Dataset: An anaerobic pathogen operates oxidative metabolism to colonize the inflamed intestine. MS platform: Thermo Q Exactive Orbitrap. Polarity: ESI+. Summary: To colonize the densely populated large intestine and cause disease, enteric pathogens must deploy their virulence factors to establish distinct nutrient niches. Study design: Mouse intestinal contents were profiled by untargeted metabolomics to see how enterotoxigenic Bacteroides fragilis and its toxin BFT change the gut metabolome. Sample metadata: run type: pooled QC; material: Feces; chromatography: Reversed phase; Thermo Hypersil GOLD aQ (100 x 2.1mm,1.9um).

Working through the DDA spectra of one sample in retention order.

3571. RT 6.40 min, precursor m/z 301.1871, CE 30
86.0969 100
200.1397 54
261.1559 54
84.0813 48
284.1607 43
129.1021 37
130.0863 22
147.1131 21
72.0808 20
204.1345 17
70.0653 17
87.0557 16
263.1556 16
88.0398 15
Composition C13H25N4O4+; not identified further. Confidence 0.99.

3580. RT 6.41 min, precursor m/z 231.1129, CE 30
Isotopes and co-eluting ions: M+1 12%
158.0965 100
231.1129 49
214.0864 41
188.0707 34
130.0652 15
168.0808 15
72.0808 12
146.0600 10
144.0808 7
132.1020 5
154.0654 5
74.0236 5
Neutral losses: H3N (ammonia) to 214.0864. Neutral formula C13H14N2O2 ([M+H]+); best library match Tetrahydroharman-3-carboxylic acid, SMILES CC1NC(C(=O)O)Cc2c1[nH]c1ccccc21.

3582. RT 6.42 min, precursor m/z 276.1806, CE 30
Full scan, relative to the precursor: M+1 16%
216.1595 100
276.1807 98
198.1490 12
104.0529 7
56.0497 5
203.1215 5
Main product ions: 216.1595 C11H22NO3+, 198.1490 C11H20NO2+, 56.0497 C3H6N+. Ion C13H26NO5+, likely [M+H]+ of C13H25NO5; structure open. Confidence 0.92.

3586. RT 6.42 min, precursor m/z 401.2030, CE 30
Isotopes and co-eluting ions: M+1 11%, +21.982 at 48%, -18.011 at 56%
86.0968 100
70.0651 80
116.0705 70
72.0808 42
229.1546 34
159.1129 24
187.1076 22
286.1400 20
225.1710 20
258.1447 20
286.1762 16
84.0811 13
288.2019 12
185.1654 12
Assigned ions: 229.1546 C11H21N2O3+, 159.1129 C7H15N2O2+, 116.0705 C5H10NO2+, 86.0968 C5H12N+, 72.0808 C4H10N+, 70.0651 C4H8N+. Ion C17H29N4O7+, likely [M+H]+ of C17H28N4O7; structure open. Confidence 0.95.

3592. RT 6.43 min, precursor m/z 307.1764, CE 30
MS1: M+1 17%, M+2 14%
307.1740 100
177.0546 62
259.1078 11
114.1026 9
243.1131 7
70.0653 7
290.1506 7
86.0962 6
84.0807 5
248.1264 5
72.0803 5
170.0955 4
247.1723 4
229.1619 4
No confident match or formula.

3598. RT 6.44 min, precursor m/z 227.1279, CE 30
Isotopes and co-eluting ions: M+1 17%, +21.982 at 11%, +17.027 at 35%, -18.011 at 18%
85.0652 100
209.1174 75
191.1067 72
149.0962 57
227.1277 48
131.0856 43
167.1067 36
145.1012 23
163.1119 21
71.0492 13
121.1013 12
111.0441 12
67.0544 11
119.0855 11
Fragment formulas: 209.1174 C12H17O3+, 191.1067 C12H15O2+, 167.1067 C10H15O2+, 149.0962 C10H13O+, 131.0856 C10H11+, 85.0652 C5H9O+. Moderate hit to 12-hydroxyjasmonic acid, O=C(O)CC1CCC(=O)C1CC=CCCO; C12H18O4 as [M+H]+. The formula is firmer than the structure.

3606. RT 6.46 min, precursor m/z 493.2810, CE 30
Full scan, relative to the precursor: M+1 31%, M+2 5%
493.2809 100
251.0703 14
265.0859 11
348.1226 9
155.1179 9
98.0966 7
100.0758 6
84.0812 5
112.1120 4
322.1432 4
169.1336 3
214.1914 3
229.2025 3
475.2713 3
Ion C28H37N4O4+, likely [M+H]+ of C28H36N4O4; structure open. Confidence 0.99.
Possible structures for C28H36N4O4 [M+H]+ (probability): O=C1C2c3cc(ccc3OC2c2ccc(O)cc2)C2CC(O)=NCCCN1CCCCNCCCN2, p=0.28; O=C1CC2NCCCNCCCCN(CCCN1)C(=O)C=Cc1ccc(O)c(c1)Oc1ccc2cc1, p=0.17; O=C1CC2NCCCCNCCCN(CCCN1)C(=O)C1c3cc2ccc3OC1c1ccc(O)cc1, p=0.05; O=C1CC2NCCCNCCCCN(CCCN1)C(=O)C1c3c(cccc32)OC1c1ccc(O)cc1, p=0.04; something else, p=0.46

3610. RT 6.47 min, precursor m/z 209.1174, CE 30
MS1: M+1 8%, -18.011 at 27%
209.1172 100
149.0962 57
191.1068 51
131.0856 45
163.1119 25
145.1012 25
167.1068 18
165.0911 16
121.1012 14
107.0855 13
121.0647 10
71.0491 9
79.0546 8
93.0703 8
Composition C12H17O3+; not identified further. Confidence 1.00.

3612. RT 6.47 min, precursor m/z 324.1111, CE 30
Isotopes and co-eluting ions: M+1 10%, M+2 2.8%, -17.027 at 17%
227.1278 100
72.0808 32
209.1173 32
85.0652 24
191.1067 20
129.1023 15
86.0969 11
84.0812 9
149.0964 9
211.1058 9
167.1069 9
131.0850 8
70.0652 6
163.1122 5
Composition C12H22NO7S+; not identified further. Confidence 0.95.

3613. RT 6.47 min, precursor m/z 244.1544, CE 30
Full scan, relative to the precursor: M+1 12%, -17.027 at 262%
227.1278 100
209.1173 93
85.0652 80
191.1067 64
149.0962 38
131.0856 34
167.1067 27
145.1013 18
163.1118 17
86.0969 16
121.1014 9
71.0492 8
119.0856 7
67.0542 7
Fragments: 227.1278 C12H19O4+, 209.1173 C12H17O3+, 85.0652 C5H9O+. Composition C12H22NO4+; not identified further. Confidence 1.00.

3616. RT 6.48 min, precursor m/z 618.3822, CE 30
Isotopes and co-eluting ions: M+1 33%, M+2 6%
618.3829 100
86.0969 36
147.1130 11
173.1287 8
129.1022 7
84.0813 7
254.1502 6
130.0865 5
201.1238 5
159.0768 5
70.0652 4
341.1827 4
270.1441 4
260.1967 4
Assigned ions: 147.1130 C6H15N2O2+, 86.0969 C5H12N+. Ion C27H52N7O9+, likely [M+H]+ of C27H51N7O9; structure open. Confidence 0.98.

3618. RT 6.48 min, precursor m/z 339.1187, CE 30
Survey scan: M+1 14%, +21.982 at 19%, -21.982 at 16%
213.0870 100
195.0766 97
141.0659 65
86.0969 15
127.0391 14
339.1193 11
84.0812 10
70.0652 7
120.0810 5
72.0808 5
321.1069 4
Fragment formulas: 213.0870 C9H13N2O4+, 195.0766 C9H11N2O3+, 141.0659 C6H9N2O2+. Ion C15H19N2O7+; neutral C15H18N2O7, RDBE 8; structure open.

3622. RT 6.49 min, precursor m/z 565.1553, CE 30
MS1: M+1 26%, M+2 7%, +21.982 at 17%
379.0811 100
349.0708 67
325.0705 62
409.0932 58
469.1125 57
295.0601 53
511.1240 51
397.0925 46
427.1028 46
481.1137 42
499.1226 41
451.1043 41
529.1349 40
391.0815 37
Unknown.

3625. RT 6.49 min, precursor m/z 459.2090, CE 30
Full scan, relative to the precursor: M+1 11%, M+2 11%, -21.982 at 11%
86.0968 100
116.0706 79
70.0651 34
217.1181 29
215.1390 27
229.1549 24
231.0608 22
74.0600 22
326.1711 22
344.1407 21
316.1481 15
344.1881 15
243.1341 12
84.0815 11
Ion C19H31N4O9+, likely [M+H]+ of C19H30N4O9; structure open. Likely class: Polypeptides. Confidence 0.94.
Possible structures for C19H30N4O9 [M+H]+ (probability): CC(C)CC(NC(=O)C(CC(=O)O)NC(=O)C(N)CC(=O)O)C(=O)N1CCCC1C(=O)O (in silico), p=0.05; CCC(C)C(NC(=O)C(CC(=O)O)NC(=O)C(N)CC(=O)O)C(=O)N1CCCC1C(=O)O (in silico), p=0.05; something else, p=0.90

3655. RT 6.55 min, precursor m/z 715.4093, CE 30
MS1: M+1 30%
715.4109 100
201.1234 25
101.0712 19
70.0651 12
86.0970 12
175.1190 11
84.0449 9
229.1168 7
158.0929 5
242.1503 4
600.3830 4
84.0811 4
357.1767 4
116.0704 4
Ion C30H55N10O10+, likely [M+H]+ of C30H54N10O10; structure open. Confidence 0.95.

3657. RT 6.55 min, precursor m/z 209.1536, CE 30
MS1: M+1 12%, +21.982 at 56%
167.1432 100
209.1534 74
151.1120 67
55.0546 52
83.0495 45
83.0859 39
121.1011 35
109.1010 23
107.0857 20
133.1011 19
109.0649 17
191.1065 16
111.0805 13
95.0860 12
Composition C13H21O2+; not identified further. Confidence 1.00.

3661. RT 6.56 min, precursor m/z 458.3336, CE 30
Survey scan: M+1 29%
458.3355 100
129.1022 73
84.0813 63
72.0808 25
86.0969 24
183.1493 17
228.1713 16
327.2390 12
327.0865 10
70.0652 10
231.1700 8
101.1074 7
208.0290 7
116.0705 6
Ion C22H44N5O5+, likely [M+H]+ of C22H43N5O5; structure open. Confidence 0.98.

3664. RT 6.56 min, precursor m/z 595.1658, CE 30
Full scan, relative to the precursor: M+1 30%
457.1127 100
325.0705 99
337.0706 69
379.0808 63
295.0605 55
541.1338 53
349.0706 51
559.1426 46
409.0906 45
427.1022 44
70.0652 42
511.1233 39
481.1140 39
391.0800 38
Formula C21H23FN10O10 ([M+H]+), rings plus double bonds: 15. No structure assigned.

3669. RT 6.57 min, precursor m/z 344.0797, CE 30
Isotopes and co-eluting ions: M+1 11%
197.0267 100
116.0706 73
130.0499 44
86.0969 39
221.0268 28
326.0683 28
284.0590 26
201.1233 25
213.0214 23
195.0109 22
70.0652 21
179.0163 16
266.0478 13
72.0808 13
Ion C14H18NO7S+, likely [M+H]+ of C14H17NO7S; structure open. Confidence 0.98.

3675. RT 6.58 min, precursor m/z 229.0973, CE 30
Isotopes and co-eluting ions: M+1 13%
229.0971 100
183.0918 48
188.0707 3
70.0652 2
Ion formula probably C13H13N2O2+. Confidence 0.76.
Possible structures for C13H12N2O2 [M+H]+ (probability): CC1=NC(C(=O)O)Cc2c1[nH]c1ccccc21, p=0.32; something else, p=0.68
